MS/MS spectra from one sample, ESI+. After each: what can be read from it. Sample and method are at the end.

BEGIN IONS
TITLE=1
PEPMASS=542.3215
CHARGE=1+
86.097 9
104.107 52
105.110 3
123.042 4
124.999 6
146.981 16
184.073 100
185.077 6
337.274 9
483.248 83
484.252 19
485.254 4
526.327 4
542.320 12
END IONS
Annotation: The ion is C26H50NNaO7P+. Class: Glycerophospholipids. (p = 0.97). Eluted at 386 s.
Peaks:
  542.320 precursor
  483.248 C23H41NaO7P+
  337.274 C21H37O3+
  146.981 C2H5NaO4P+
  104.107 C5H14NO+
  86.097 C5H12N+

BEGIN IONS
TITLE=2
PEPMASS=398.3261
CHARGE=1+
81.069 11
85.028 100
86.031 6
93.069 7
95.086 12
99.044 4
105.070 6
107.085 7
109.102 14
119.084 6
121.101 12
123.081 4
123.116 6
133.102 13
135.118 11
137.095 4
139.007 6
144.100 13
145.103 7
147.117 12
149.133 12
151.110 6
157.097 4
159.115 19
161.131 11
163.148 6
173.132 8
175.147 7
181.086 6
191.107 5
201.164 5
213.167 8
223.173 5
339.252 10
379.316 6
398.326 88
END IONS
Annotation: The ion is C23H44NO4+. (p = 0.99). Eluted at 384 s.
Peaks:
  398.326 precursor
  339.252 C20H35O4+
  201.164 C15H21+
  191.107 C12H15O2+
  181.086 C10H13O3+
  175.147 C13H19+
  173.132 C13H17+
  163.148 C12H19+
  149.133 C11H17+
  147.117 C11H15+
  135.118 C10H15+
  121.101 C9H13+
  119.084 C9H11+
  107.085 C8H11+
  105.070 C8H9+
  99.044 C5H7O2+
  95.086 C7H11+
  93.069 C7H9+
  85.028 C4H5O2+
  81.069 C6H9+

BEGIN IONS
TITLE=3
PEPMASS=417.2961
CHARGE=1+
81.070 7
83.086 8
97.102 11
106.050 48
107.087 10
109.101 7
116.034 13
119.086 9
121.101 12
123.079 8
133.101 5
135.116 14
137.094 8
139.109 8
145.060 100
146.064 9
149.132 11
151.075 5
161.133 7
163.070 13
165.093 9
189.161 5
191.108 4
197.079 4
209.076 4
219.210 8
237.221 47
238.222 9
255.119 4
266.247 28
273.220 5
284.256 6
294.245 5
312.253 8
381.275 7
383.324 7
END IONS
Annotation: C21H41N2O6+; most likely C21H40N2O6 as [M+H]+. No structure assigned. Class: Carboxylic acids and derivatives. (p = 0.93). Eluted at 381 s.
Possible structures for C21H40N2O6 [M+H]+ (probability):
  0.13 CCCCCCCCCCCCCC(O)CC(=O)NCC(=O)NC(CO)C(=O)O (in silico)
  0.07 CC(C)CCCCCCCCCCC(O)CC(=O)NCC(=O)NC(CO)C(=O)O (in silico)
  0.80 something else
Peaks:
  381.275 C21H37N2O4+
  312.253 C18H34NO3+
  273.220 C19H29O+
  266.247 C17H32NO+
  237.221 C16H29O+
  219.210 C16H27+
  209.076 C6H13N2O6+
  163.070 C5H11N2O4+
  161.133 C12H17+
  151.075 C9H11O2+
  149.132 C11H17+
  145.060 C5H9N2O3+
  133.101 C10H13+
  123.079 C8H11O+
  121.101 C9H13+
  119.086 C9H11+
  116.034 C4H6NO3+
  109.101 C8H13+
  106.050 C3H8NO3+
  83.086 C6H11+
  81.070 C6H9+

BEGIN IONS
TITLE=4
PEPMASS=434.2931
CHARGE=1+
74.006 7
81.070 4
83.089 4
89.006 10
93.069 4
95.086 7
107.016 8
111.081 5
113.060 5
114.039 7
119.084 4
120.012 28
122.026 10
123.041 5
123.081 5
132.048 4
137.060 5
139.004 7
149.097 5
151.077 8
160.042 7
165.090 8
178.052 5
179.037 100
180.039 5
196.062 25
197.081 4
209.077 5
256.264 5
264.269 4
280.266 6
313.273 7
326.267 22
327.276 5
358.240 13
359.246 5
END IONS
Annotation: C22H44NO5S+; most likely C22H43NO5S as [M+H]+. No structure assigned. Class: Carboxylic acids and derivatives. (p = 0.94). Eluted at 422 s.
Possible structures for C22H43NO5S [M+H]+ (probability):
  0.50 CCCCCCCCCCCCCCCC(=O)NC(CSCC(O)CO)C(=O)O
  0.09 CCCCCCCCCCCCCCCC(=O)NC(CSC(CO)CO)C(=O)O
  0.41 something else
Peaks:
  358.240 C19H36NO3S+
  313.273 C19H37O3+
  256.264 C16H34NO+
  179.037 C6H11O4S+
  165.090 C10H13O2+
  160.042 C6H10NO2S+
  137.060 C8H9O2+
  132.048 C5H10NOS+
  123.081 C8H11O+
  122.026 C3H8NO2S+
  120.012 C3H6NO2S+
  113.060 C6H9O2+
  107.016 C3H7O2S+
  93.069 C7H9+
  89.006 C3H5OS+
  74.006 C2H4NS+

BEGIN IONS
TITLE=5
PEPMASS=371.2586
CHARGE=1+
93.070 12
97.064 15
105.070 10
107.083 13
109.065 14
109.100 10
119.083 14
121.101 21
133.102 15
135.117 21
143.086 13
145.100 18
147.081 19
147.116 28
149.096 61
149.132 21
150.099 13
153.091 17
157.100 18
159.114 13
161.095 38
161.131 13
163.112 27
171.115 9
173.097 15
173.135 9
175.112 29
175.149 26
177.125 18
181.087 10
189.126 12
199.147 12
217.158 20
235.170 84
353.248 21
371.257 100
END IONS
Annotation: [M+H]+ of C24H34O3; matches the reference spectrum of C12CCC3(C)C(CCC3C(C)CCC(=O)O)C1=CC=C1CC(=O)CCC12C. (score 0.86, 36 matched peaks). Eluted at 394 s.
Peaks:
  371.257 precursor
  353.248 C24H33O2+
  235.170 C15H23O2+
  217.158 C15H21O+
  199.147 C15H19+
  175.112 C12H15O+
  163.112 C11H15O+
  161.095 C11H13O+
  157.100 C12H13+
  153.091 C9H13O2+
  149.132 C11H17+
  149.096 C10H13O+
  147.116 C11H15+
  147.081 C10H11O+
  145.100 C11H13+
  143.086 C11H11+
  135.117 C10H15+
  133.102 C10H13+
  121.101 C9H13+
  105.070 C8H9+
  97.064 C6H9O+

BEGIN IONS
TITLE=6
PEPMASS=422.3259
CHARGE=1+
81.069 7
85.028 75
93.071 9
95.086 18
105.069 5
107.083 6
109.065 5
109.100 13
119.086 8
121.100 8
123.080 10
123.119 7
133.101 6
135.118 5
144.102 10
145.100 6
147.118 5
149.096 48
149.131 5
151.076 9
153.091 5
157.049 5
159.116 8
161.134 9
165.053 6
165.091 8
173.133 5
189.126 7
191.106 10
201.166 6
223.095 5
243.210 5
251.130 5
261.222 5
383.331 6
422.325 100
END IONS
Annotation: The ion is C25H44NO4+. Class: Fatty Acyls. (p = 0.99). Eluted at 381 s.
Peaks:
  422.325 precursor
  261.222 C18H29O+
  243.210 C18H27+
  223.095 C12H15O4+
  191.106 C12H15O2+
  189.126 C13H17O+
  165.091 C10H13O2+
  159.116 C12H15+
  157.049 C7H9O4+
  153.091 C9H13O2+
  151.076 C9H11O2+
  149.096 C10H13O+
  145.100 C11H13+
  144.102 C7H14NO2+
  135.118 C10H15+
  133.101 C10H13+
  123.080 C8H11O+
  121.100 C9H13+
  119.086 C9H11+
  109.100 C8H13+
  109.065 C7H9O+
  105.069 C8H9+
  95.086 C7H11+
  85.028 C4H5O2+
  81.069 C6H9+

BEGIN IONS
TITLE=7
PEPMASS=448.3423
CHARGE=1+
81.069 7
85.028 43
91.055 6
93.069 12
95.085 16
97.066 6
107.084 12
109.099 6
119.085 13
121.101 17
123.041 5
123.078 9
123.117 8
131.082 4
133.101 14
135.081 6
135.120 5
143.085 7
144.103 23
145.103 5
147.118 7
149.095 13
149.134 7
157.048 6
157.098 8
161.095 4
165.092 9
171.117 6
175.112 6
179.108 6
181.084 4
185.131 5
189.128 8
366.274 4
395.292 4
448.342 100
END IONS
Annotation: The ion is C27H46NO4+. Class: Fatty Acyls. (p = 1.00). Eluted at 396 s.
Peaks:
  448.342 precursor
  395.292 C27H39O2+
  189.128 C13H17O+
  175.112 C12H15O+
  171.117 C13H15+
  165.092 C10H13O2+
  161.095 C11H13O+
  157.048 C7H9O4+
  149.095 C10H13O+
  147.118 C11H15+
  144.103 C7H14NO2+
  143.085 C11H11+
  133.101 C10H13+
  123.117 C9H15+
  121.101 C9H13+
  119.085 C9H11+
  95.085 C7H11+
  93.069 C7H9+
  85.028 C4H5O2+
  81.069 C6H9+

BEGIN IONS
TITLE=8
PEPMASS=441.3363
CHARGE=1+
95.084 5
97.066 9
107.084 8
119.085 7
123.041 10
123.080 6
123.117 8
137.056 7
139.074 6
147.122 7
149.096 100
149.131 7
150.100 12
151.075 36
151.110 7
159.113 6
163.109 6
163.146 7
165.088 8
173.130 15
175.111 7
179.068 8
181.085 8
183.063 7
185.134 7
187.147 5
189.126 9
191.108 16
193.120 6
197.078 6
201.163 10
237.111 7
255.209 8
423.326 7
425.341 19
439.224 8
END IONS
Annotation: The ion is C29H45O3+. (p = 0.98). Eluted at 394 s.
Peaks:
  423.326 C29H43O2+
  201.163 C15H21+
  189.126 C13H17O+
  187.147 C14H19+
  181.085 C10H13O3+
  175.111 C12H15O+
  151.075 C9H11O2+
  149.096 C10H13O+
  123.117 C9H15+
  123.080 C8H11O+
  119.085 C9H11+

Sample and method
Organism: Mus musculus
MS platform: maXis
Preparation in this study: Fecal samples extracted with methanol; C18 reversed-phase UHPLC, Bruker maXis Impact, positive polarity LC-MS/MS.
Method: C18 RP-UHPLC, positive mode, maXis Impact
Extract: methanol
Material: feces
Project: SEED Mouse Fecal
